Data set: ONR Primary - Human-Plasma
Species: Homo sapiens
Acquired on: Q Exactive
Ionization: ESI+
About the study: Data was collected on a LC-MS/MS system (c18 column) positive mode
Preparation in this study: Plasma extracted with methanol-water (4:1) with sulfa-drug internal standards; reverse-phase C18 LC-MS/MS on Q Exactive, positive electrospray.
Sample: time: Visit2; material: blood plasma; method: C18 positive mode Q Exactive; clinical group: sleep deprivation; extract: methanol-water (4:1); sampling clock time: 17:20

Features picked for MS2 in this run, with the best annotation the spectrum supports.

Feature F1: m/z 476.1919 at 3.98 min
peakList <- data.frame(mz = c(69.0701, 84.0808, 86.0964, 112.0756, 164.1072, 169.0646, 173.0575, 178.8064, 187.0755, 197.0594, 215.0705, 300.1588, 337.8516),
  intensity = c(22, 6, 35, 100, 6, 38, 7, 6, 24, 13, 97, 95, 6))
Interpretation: Tentative composition C24H30NO9+. Confidence 0.85.
Assigned peaks: 300.1588: C18H22NO3+ (C6H8O6 lost); 215.0705: C13H11O3+; 197.0594: C13H9O2+; 187.0755: C12H11O2+; 169.0646: C12H9O+; 164.1072: C10H14NO+; 112.0756: C6H10NO+; 86.0964: C5H12N+; 84.0808: C5H10N+; 69.0701: C5H9+

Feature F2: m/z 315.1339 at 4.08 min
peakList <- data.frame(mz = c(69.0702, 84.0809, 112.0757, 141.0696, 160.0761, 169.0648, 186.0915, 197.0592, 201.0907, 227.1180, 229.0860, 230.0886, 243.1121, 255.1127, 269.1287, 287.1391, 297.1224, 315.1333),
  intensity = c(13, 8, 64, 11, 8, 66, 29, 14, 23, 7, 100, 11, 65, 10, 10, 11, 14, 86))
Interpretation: Composition C17H19N2O4+; not identified further. Confidence 0.95.
Assigned peaks: 315.1333: precursor; 297.1224: C17H17N2O3+ (H2O lost); 287.1391: C16H19N2O3+ (CO lost); 269.1287: C16H17N2O2+ (CH2O2 lost); 255.1127: C15H15N2O2+ (C2H4O2 lost); 243.1121: C14H15N2O2+ (C3H4O2 lost); 229.0860: C14H13O3+ (C3H6N2O lost); 227.1180: C14H15N2O+ (C3H4O3 lost); 201.0907: C13H13O2+ (C4H6N2O2 lost); 197.0592: C13H9O2+ (C4H10N2O2 lost); 186.0915: C12H12NO+ (C5H7NO3 lost); 169.0648: C12H9O+ (C5H10N2O3 lost); 160.0761: C10H10NO+ (C7H9NO3 lost); 141.0696: C11H9+ (C6H10N2O4 lost); 112.0757: C6H10NO+; 84.0809: C5H10N+; 69.0702: C5H9+

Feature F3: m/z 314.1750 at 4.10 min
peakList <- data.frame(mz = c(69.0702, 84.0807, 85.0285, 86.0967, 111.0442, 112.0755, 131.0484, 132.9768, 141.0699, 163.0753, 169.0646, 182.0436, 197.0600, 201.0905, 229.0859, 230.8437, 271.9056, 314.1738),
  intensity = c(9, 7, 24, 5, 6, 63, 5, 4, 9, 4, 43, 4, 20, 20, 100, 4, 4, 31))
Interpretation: Composition C19H24NO3+; not identified further. Confidence 1.00.
Assigned peaks: 314.1738: precursor; 229.0859: C14H13O3+ (C5H11N lost); 201.0905: C13H13O2+ (C6H11NO lost); 197.0600: C13H9O2+ (C6H15NO lost); 169.0646: C12H9O+ (C7H15NO2 lost); 163.0753: C10H11O2+ (C9H13NO lost); 141.0699: C11H9+ (C8H15NO3 lost); 131.0484: C9H7O+ (C10H17NO2 lost); 112.0755: C6H10NO+; 111.0442: C6H7O2+; 86.0967: C5H12N+; 85.0285: C4H5O2+; 84.0807: C5H10N+; 69.0702: C5H9+

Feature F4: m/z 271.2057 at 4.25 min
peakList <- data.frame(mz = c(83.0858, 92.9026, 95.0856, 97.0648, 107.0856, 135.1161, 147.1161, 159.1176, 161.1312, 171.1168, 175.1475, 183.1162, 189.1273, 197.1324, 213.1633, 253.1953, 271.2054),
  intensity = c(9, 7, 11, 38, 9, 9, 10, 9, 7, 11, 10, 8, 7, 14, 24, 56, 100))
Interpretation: Composition C19H27O+; not identified further. Class: Steroids and steroid derivatives. Confidence 1.00.
Assigned peaks: 271.2054: precursor; 253.1953: C19H25+ (H2O lost); 213.1633: C16H21+ (C3H6O lost); 197.1324: C15H17+ (C4H10O lost); 189.1273: C13H17O+ (C6H10 lost); 183.1162: C14H15+ (C5H12O lost); 175.1475: C13H19+ (C6H8O lost); 171.1168: C13H15+ (C6H12O lost); 159.1176: C12H15+ (C7H12O lost); 147.1161: C11H15+ (C8H12O lost); 135.1161: C10H15+ (C9H12O lost); 107.0856: C8H11+ (C11H16O lost); 97.0648: C6H9O+ (C13H18 lost); 95.0856: C7H11+ (C12H16O lost); 83.0858: C6H11+ (C13H16O lost)

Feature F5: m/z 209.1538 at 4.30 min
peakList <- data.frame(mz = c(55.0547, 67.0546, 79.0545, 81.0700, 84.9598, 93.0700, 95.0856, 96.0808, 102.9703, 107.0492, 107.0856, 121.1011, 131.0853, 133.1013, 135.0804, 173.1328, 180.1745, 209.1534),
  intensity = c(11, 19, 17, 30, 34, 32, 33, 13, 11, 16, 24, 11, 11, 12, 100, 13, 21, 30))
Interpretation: Composition C13H21O2+; not identified further. Confidence 0.99.
Assigned peaks: 209.1534: precursor; 173.1328: C13H17+ (2 H2O lost); 135.0804: C9H11O+ (C4H10O lost); 133.1013: C10H13+ (C3H8O2 lost); 131.0853: C10H11+ (C3H10O2 lost); 121.1011: C9H13+ (C4H8O2 lost); 107.0856: C8H11+ (C5H10O2 lost); 107.0492: C7H7O+ (C6H14O lost); 95.0856: C7H11+ (C6H10O2 lost); 93.0700: C7H9+ (C6H12O2 lost); 81.0700: C6H9+ (C7H12O2 lost); 79.0545: C6H7+ (C7H14O2 lost); 67.0546: C5H7+ (C8H14O2 lost); 55.0547: C4H7+ (C9H14O2 lost)

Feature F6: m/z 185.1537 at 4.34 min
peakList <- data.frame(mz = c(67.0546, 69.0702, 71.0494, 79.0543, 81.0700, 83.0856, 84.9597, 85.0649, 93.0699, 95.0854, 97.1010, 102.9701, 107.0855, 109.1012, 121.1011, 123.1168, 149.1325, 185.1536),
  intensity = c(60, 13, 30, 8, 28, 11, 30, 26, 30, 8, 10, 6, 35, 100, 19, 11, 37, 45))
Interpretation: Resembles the [M+H-H2O]+ spectrum of 3-hydroxy-4-decenoic acid (CCCCCC=CC(O)CC(=O)O, m/z 169.1223); the precursor differs by +CH4. That gives C11H21O2+. The link is tentative.
Assigned peaks: 185.1536: precursor; 149.1325: C11H17+ (2 H2O lost); 123.1168: C9H15+ (C2H6O2 lost); 121.1011: C9H13+ (C2H8O2 lost); 109.1012: C8H13+ (C3H8O2 lost); 107.0855: C8H11+ (C3H10O2 lost); 97.1010: C7H13+ (C4H8O2 lost); 95.0854: C7H11+ (C4H10O2 lost); 93.0699: C7H9+ (C4H12O2 lost); 85.0649: C5H9O+ (C6H12O lost); 83.0856: C6H11+ (C5H10O2 lost); 81.0700: C6H9+ (C5H12O2 lost); 79.0543: C6H7+ (C5H14O2 lost); 71.0494: C4H7O+ (C7H14O lost); 69.0702: C5H9+ (C6H12O2 lost); 67.0546: C5H7+ (C6H14O2 lost)

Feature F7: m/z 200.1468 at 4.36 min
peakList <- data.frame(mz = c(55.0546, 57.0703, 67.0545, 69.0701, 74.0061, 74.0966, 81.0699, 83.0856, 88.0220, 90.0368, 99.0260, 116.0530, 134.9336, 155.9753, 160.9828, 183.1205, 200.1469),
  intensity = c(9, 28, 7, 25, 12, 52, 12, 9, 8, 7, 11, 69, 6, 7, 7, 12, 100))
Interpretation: Composition C11H22NS+; not identified further. Confidence 0.99.
Assigned peaks: 200.1469: precursor; 183.1205: C11H19S+ (NH3 lost); 116.0530: C5H10NS+ (C6H12 lost); 99.0260: C5H7S+ (C6H15N lost); 90.0368: C3H8NS+ (C8H14 lost); 88.0220: C3H6NS+ (C8H16 lost); 83.0856: C6H11+ (C5H11NS lost); 81.0699: C6H9+ (C5H13NS lost); 74.0966: C4H12N+ (C7H10S lost); 74.0061: C2H4NS+ (C9H18 lost); 69.0701: C5H9+ (C6H13NS lost); 67.0545: C5H7+ (C6H15NS lost); 57.0703: C4H9+ (C7H13NS lost); 55.0546: C4H7+ (C7H15NS lost)

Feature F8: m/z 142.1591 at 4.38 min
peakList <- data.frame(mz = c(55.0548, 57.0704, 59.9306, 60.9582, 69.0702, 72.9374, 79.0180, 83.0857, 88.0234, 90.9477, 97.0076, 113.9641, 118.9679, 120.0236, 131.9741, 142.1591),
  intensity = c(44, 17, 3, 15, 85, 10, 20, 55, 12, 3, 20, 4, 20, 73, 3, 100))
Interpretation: Composition C9H20N+; not identified further. Confidence 1.00.
Assigned peaks: 142.1591: precursor; 83.0857: C6H11+ (C3H9N lost); 69.0702: C5H9+ (C4H11N lost); 57.0704: C4H9+ (C5H11N lost); 55.0548: C4H7+ (C5H13N lost)

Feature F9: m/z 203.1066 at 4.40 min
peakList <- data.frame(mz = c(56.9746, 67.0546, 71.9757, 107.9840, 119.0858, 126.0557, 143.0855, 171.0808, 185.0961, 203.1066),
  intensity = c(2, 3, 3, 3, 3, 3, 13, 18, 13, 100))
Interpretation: Composition C13H15O2+; not identified further. Confidence 0.98.
Assigned peaks: 203.1066: precursor; 185.0961: C13H13O+ (H2O lost); 171.0808: C12H11O+ (CH4O lost); 143.0855: C11H11+ (C2H4O2 lost); 119.0858: C9H11+ (C4H4O2 lost); 67.0546: C5H7+ (C8H8O2 lost)

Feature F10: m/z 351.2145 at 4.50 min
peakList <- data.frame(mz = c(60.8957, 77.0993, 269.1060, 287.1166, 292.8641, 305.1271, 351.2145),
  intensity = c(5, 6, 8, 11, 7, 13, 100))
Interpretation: Unknown.

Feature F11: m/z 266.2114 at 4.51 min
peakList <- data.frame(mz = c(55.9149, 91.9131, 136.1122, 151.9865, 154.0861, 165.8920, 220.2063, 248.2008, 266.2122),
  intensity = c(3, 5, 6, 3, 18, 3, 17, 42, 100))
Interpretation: Composition C16H28NO2+; not identified further. Confidence 1.00.
Assigned peaks: 266.2122: precursor; 248.2008: C16H26NO+ (H2O lost); 220.2063: C15H26N+ (CH2O2 lost); 154.0861: C8H12NO2+ (C8H16 lost); 136.1122: C9H14N+ (C7H14O2 lost)

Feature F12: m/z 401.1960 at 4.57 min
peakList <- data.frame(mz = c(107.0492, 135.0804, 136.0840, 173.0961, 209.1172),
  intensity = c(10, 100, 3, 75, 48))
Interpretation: Tentative composition C23H29O6+. Confidence 0.79.
Assigned peaks: 209.1172: C12H17O3+ (C11H12O3 lost); 173.0961: C12H13O+; 135.0804: C9H11O+; 107.0492: C7H7O+
